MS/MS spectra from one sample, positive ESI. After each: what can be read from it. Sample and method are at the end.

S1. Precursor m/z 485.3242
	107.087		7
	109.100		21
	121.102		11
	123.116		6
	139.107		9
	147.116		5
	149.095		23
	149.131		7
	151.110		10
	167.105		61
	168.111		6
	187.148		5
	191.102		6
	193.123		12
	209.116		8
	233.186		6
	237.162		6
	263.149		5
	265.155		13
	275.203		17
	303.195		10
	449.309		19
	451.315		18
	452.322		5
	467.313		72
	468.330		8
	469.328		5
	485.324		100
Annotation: Composition C30H45O5+; not identified further. Confidence 0.90. Retention 5.8 min.
Annotated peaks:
  m/z 109.100 C8H13+
  m/z 123.116 C9H15+
  m/z 147.116 C11H15+
  m/z 149.095 C10H13O+
  m/z 151.110 C10H15O+
  m/z 167.105 C10H15O2+
  m/z 187.148 C14H19+
  m/z 209.116 C12H17O3+
  m/z 237.162 C18H21+
  m/z 303.195 C19H27O3+
  m/z 467.313 C30H43O4+ loss of H2O
  m/z 485.324 C30H45O5+ (precursor)

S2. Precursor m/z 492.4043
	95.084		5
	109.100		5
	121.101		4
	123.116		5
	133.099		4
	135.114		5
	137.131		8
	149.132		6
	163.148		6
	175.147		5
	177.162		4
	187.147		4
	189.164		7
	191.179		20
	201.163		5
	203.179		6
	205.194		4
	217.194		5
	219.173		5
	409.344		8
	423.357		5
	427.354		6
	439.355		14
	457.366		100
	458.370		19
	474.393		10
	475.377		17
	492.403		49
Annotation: Composition C30H54NO4+; not identified further. Confidence 1.00. Retention 5.9 min.
Annotated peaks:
  m/z 109.100 C8H13+
  m/z 123.116 C9H15+
  m/z 163.148 C12H19+
  m/z 175.147 C13H19+
  m/z 187.147 C14H19+
  m/z 189.164 C14H21+
  m/z 191.179 C14H23+
  m/z 201.163 C15H21+
  m/z 203.179 C15H23+
  m/z 205.194 C15H25+
  m/z 217.194 C16H25+
  m/z 219.173 C15H23O+
  m/z 409.344 C29H45O+ loss of CH9NO3
  m/z 427.354 C29H47O2+ loss of CH7NO2
  m/z 439.355 C30H47O2+ loss of 2 H2O + NH3
  m/z 457.366 C30H49O3+ loss of H2O + NH3
  m/z 474.393 C30H52NO3+ loss of H2O
  m/z 475.377 C30H51O4+ loss of NH3
  m/z 492.403 C30H54NO4+ (precursor)

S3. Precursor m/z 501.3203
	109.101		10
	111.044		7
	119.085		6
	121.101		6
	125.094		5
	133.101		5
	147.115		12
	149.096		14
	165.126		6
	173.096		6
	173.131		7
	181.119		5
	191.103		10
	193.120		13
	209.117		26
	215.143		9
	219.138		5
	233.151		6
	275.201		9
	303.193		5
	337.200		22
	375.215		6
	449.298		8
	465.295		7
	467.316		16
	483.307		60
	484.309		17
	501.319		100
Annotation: Composition C30H45O6+; not identified further. Confidence 0.91. Retention 5.8 min.
Annotated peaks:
  m/z 109.101 C8H13+
  m/z 111.044 C6H7O2+
  m/z 119.085 C9H11+
  m/z 147.115 C11H15+
  m/z 149.096 C10H13O+
  m/z 165.126 C11H17O+
  m/z 173.096 C12H13O+
  m/z 173.131 C13H17+
  m/z 193.120 C12H17O2+
  m/z 209.117 C12H17O3+
  m/z 215.143 C15H19O+
  m/z 219.138 C14H19O2+
  m/z 233.151 C15H21O2+
  m/z 275.201 C18H27O2+
  m/z 303.193 C19H27O3+
  m/z 337.200 C19H29O5+
  m/z 375.215 C22H31O5+
  m/z 483.307 C30H43O5+ loss of H2O
  m/z 501.319 C30H45O6+ (precursor)

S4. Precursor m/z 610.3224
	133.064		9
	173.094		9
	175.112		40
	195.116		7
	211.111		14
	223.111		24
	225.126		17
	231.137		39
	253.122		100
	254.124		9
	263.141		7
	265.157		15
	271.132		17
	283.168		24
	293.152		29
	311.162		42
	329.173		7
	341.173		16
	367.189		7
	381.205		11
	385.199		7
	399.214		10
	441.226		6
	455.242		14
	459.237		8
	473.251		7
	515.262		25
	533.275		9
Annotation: Likely formula C31H44O11 ([M+NH4]+, ion C31H48NO11+). Confidence 0.95. Retention 5.9 min.
Annotated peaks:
  m/z 133.064 C9H9O+
  m/z 173.094 C12H13O+
  m/z 175.112 C12H15O+
  m/z 195.116 C15H15+
  m/z 211.111 C15H15O+
  m/z 223.111 C16H15O+
  m/z 225.126 C16H17O+
  m/z 231.137 C15H19O2+
  m/z 253.122 C17H17O2+
  m/z 263.141 C19H19O+
  m/z 265.157 C19H21O+
  m/z 271.132 C17H19O3+
  m/z 283.168 C19H23O2+
  m/z 293.152 C20H21O2+
  m/z 311.162 C20H23O3+
  m/z 329.173 C20H25O4+
  m/z 341.173 C21H25O4+
  m/z 385.199 C23H29O5+
  m/z 399.214 C24H31O5+
  m/z 459.237 C26H35O7+
  m/z 473.251 C27H37O7+
  m/z 515.262 C29H39O8+ loss of C2H9NO3
  m/z 533.275 C29H41O9+ loss of C2H7NO2

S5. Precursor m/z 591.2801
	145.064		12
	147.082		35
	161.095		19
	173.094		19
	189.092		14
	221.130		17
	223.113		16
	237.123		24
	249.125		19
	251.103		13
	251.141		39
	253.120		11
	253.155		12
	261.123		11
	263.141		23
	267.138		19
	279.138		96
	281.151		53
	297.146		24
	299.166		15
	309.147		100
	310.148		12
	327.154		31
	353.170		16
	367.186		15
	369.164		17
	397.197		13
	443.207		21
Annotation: Likely formula C31H42O11 ([M+H]+, ion C31H43O11+). Confidence 0.94. Retention 5.9 min.
Annotated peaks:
  m/z 145.064 C10H9O+
  m/z 161.095 C11H13O+
  m/z 251.141 C18H19O+
  m/z 253.120 C17H17O2+
  m/z 263.141 C19H19O+
  m/z 267.138 C18H19O2+
  m/z 279.138 C19H19O2+
  m/z 281.151 C19H21O2+
  m/z 297.146 C19H21O3+
  m/z 309.147 C20H21O3+
  m/z 397.197 C24H29O5+
  m/z 443.207 C25H31O7+

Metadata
Source: Euphorbia myrsinites
Instrument: Maxis II q-TOF
Preparation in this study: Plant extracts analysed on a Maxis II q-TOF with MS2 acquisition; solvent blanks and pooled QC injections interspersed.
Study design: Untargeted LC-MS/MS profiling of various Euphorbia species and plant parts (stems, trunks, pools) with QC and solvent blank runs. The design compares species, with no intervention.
Title: Various plant parts
Keywords: Euphorbia, LC-MS
